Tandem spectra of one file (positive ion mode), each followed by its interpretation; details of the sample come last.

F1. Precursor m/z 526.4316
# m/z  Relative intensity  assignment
109.1012  1
113.0599  1
123.0417  3
123.0805  3
130.0863  3
131.0705  2
133.0861  100
134.0893  4
151.0968  1
177.1123  29
178.1157  2
195.1232  1
209.0789  2
221.1386  4
239.1493  6  C10H23O6+
283.1754  5  C12H27O7+
311.2952  4
327.2018  31  C14H31O8+ loss of C13H29N
328.2050  3
Likely formula C27H56O8 ([M+NH4]+, ion C27H60NO8+). Likely class: Organooxygen compounds. RT = 8.0 min.
Possible structures for C27H56O8 [M+NH4]+ (probability): 17% CCCCCCCCCCCCCOCCOCCOCCOCCOCCOCCOCCO; 9% CCCCCCCCCCCC(C)OCCOCCOCCOCCOCCOCCOCCO (in silico); 74% none of these

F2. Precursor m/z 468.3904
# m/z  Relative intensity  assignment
121.1013  2
123.0417  3
123.0806  3
123.1170  3
130.0863  3
131.0703  1
133.0860  100
134.0894  3
137.0574  2
151.0971  3
177.1123  35
178.1158  2
181.0840  1
195.1227  9  C8H19O5+
209.0787  2
221.1386  2
223.0943  2
239.1490  8  C10H23O6+
283.1754  67  C12H27O7+ loss of C12H27N
284.1787  6
311.2948  10
328.3214  8
368.3526  37  C23H46NO2+ loss of CH8O5
369.3557  5
412.3791  1
Composition C24H54NO7+; not identified further. Likely class: Organooxygen compounds. RT = 7.8 min

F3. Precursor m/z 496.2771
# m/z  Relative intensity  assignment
115.0867  1
183.0765  3
183.1493  41  C10H19N2O+
184.1526  2
211.1441  6  C11H19N2O2+
238.1187  4  C11H16N3O3+
266.1136  62  C12H16N3O4+
267.1173  5
283.1401  2
328.2232  4  C16H30N3O4+ loss of C7H8N2O3
351.2029  100  C17H27N4O4+ loss of C6H11NO3
352.2061  12
379.1978  9  C18H27N4O5+ loss of C5H11NO2
380.2013  1
450.2713  1
Likely formula C23H37N5O7 ([M+H]+, ion C23H38N5O7+). RT = 2.8 min.
Possible structures for C23H37N5O7 [M+H]+ (probability): 15% CCC(C)C(NC(=O)C1CCCN1C(=O)CNC(=O)C1CCC(=O)N1)C(=O)NC(C(=O)O)C(C)C (in silico); 4% CC(C)CC(NC(=O)C1CCCN1C(=O)CNC(=O)C1CCC(=O)N1)C(=O)NC(C(=O)O)C(C)C (in silico); 81% none of these

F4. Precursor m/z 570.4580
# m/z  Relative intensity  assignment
109.0650  1
109.1014  1
113.0598  1
123.0418  6
123.0804  3
123.1166  1
130.0863  4
131.0706  3
133.0861  100  C6H13O3+
134.0895  3
137.0575  2
175.0969  1
177.1123  28  C8H17O4+
178.1157  2
181.0840  2
195.1000  1
197.0787  1
209.0789  2
221.1384  4  C10H21O5+
235.1311  1
237.1103  1
239.1494  3
265.1651  1
283.1754  5  C12H27O7+
314.0249  1
327.2020  5  C14H31O8+
371.2281  16  C16H35O9+ loss of C13H29N
372.2320  1
Likely formula C29H60O9 ([M+NH4]+, ion C29H64NO9+). Likely class: Organooxygen compounds. RT = 8.0 min.
Possible structures for C29H60O9 [M+NH4]+ (probability): 27% CCCCCCCCCCCC(C)OCCOCCOCCOCCOCCOCCOCCOCCO; 18% CCCCCCCCCCCCCOCCOCCOCCOCCOCCOCCOCCOCCO; 55% none of these

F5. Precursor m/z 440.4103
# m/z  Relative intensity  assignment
101.0598  1
102.0914  1
109.0648  1
109.1013  1
113.0596  1
121.0625  1
121.1011  1
123.0417  6
123.0806  3
123.1169  3  C9H15+
131.0704  1
137.0573  3
137.0966  1
141.0912  1
179.0677  1
181.0834  1
184.1696  1
193.0836  1
195.1001  1
197.0783  1
209.0786  1
223.0943  1
235.1309  1
237.1099  2
253.1045  1
283.2633  17  C18H35O2+ loss of C9H19NO
284.2671  1
300.2899  13  C18H38NO2+ loss of C9H16O
301.2939  2
311.1473  2
340.3213  71  C21H42NO2+ loss of C6H12O
341.3249  9
384.3475  2
440.4102  100  C27H54NO3+ (precursor)
Likely formula C27H53NO3 ([M+H]+, ion C27H54NO3+). Likely class: Fatty Acyls. RT = 7.5 min.
Possible structures for C27H53NO3 [M+H]+ (probability): 21% CCCCCCCCCCCCCCCC(=O)OCCN1C(C)(C)CC(O)CC1(C)C (in silico); 79% none of these

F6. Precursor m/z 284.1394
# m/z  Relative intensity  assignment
115.0867  3  C5H11N2O+ loss of C11H7NO
118.0652  1  C8H8N+ (piece *c1c[nH]c2ccccc12)
125.0710  2  C6H9N2O+ loss of C10H9NO
130.0652  100  C9H8N+ indolylmethyl (quinolinium)
131.0685  5
132.0808  8  C9H10N+ (piece *Cc1c[nH]c2ccccc12)
153.0659  2  C7H9N2O2+ (piece *C1NC(=O)C2CCCN2C1=O)
155.0816  1  C7H11N2O2+ (piece *C1NC(=O)C2CCCN2C1=O)
159.0918  2  C10H11N2+ tryptophan immonium
170.0602  13  C11H8NO+ loss of C5H10N2O
239.1180  2  C15H15N2O+ loss of CH3NO
267.1130  2
284.1394  26  C16H18N3O2+ (precursor)
C16H17N3O2, seen as [M+H]+. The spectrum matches cyclo(L-Trp-L-Pro), O=C1NC(Cc2c[nH]c3ccccc23)C(=O)N2CCCC12 (MSI level 2). No standard was run, so an isomer is possible. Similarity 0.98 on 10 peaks. RT = 3.0 min

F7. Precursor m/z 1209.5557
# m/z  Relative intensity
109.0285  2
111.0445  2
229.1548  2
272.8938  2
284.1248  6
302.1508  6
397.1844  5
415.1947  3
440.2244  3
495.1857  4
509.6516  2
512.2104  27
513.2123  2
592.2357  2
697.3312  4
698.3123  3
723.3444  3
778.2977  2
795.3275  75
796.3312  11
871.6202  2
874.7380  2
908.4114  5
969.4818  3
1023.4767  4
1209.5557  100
Unknown. RT = 3.6 min

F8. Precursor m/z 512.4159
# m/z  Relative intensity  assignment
101.0598  1
109.0650  1
113.0598  2
115.0756  1
123.0418  3
123.0806  3
130.0863  3
131.0704  2
133.0861  100  C6H13O3+
134.0893  3
137.0576  2
151.0966  1
177.1124  23  C8H17O4+
181.0839  1
195.1228  2
197.0790  1
209.0789  2
221.1387  4
237.1098  1
239.1493  6  C10H23O6+
267.1216  1
283.1755  5  C12H27O7+
327.2018  29  C14H31O8+ loss of C12H27N
328.2053  3
Likely formula C26H54O8 ([M+NH4]+, ion C26H58NO8+). Likely class: Organooxygen compounds. RT = 7.8 min.
Possible structures for C26H54O8 [M+NH4]+ (probability): 38% Dodecylheptaglycol, CCCCCCCCCCCCOCCOCCOCCOCCOCCOCCOCCO; 4% CCCCCCCCCCC(C)OCCOCCOCCOCCOCCOCCOCCO (in silico); 4% CCCCCCCC(CCCC)OCCOCCOCCOCCOCCOCCOCCO; 54% none of these

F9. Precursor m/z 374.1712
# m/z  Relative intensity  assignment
122.0968  1
138.0914  4  C8H12NO+
164.0709  3
165.0661  5  C8H9N2O2+
165.1024  5  C9H13N2O+
167.0820  2
181.0973  39  C9H13N2O2+ loss of C10H11NO3
182.1011  2
227.1033  1
277.1179  2
287.1391  2
311.1393  3
328.1663  16  C18H22N3O3+ loss of CH2O2
329.1504  1
329.1693  1
330.1451  6  C17H20N3O4+ loss of C2H4O
331.1650  2
339.1343  2
356.1614  3
357.1449  100  C19H21N2O5+ loss of NH3
358.1482  10
374.1714  52  C19H24N3O5+ (precursor)
Composition C19H24N3O5+; not identified further. RT = 3.7 min

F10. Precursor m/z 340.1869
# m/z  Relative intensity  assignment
130.0653  2
136.0759  1
138.0915  3
148.0761  1
164.0710  3
165.0661  4
165.1025  3
167.0816  1
181.0974  31  C9H13N2O2+ loss of C7H13NO3
182.1008  1
197.1286  2
199.1078  1
209.0785  2
243.1342  7  C11H19N2O4+ loss of C5H7NO
257.0698  2
277.1549  4  C15H21N2O3+ loss of CH5NO2
279.1342  2
294.1338  2
294.1816  18  C15H24N3O3+ loss of CH2O2
295.1662  1
295.1850  1
296.1608  5  C14H22N3O4+ loss of C2H4O
297.1809  3
305.1502  1
322.1771  2
323.1607  100  C16H23N2O5+ loss of NH3
324.1642  9
340.1871  53  C16H26N3O5+ (precursor)
Likely formula C16H25N3O5 ([M+H]+, ion C16H26N3O5+). RT = 3.6 min

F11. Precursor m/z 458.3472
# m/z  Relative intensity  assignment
109.1013  3
111.0806  2
113.0598  4
115.0754  2
121.0650  44  C8H9O+
121.1013  3
123.0417  9
123.0807  6  C8H11O+
123.1170  3
133.0861  72
134.0891  2
137.0574  6
147.0806  6  C10H11O+
149.0960  3
163.1119  2
165.0913  66  C10H13O2+
166.0945  3
177.1124  12
181.0838  2
183.0629  4
197.0789  5
209.1175  33  C12H17O3+
221.1387  2
227.1281  8  C12H19O4+
247.2061  15  C17H27O+
248.2097  2
255.1205  4
269.1372  5
271.1542  9  C14H23O5+ loss of C11H25NO
291.2321  27
292.2360  4
315.1807  100  C16H27O6+ loss of C9H21N
316.1841  9
329.1575  3
441.3222  8  C25H45O6+ loss of NH3
442.3250  2
Likely formula C25H44O6 ([M+NH4]+, ion C25H48NO6+). Likely class: Benzene and substituted derivatives. RT = 7.7 min.
Possible structures for C25H44O6 [M+NH4]+ (probability): 43% CCCCCCC(C)(C)c1ccc(OCCOCCOCCOCCOCCO)cc1; 11% CCCCCCCCCc1ccc(OCCOCCOCCOCCOCCO)cc1; 4% CCCCCC(C)(CC)c1ccc(OCCOCCOCCOCCOCCO)cc1; 4% CCC(C)CCC(CC)c1ccc(OCCOCCOCCOCCOCCO)cc1; 38% none of these

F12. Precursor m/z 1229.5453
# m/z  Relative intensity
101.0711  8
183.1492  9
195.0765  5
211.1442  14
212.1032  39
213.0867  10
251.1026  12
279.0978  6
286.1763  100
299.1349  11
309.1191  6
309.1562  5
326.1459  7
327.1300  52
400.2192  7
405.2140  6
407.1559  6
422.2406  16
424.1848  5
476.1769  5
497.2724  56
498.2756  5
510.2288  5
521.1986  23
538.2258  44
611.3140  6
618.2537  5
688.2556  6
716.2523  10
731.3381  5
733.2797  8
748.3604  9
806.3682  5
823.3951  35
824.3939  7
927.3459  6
Unknown. RT = 2.7 min

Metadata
Source: Streptomyces sp.
MS platform: Q Exactive
Study design: Culture extracts of about 100 Streptomyces strains grown on ISP-2 agar medium were profiled by untargeted LC-MS/MS to expand public MS/MS data on actinomycete natural products. The design is a survey of many strains, with no treatment comparison.
Sample: material: culture extract; medium: ISP-2 agar; time: 14 days; extract: methanol; method: C18 reversed phase, positive mode DDA, Q Exactive
Dataset: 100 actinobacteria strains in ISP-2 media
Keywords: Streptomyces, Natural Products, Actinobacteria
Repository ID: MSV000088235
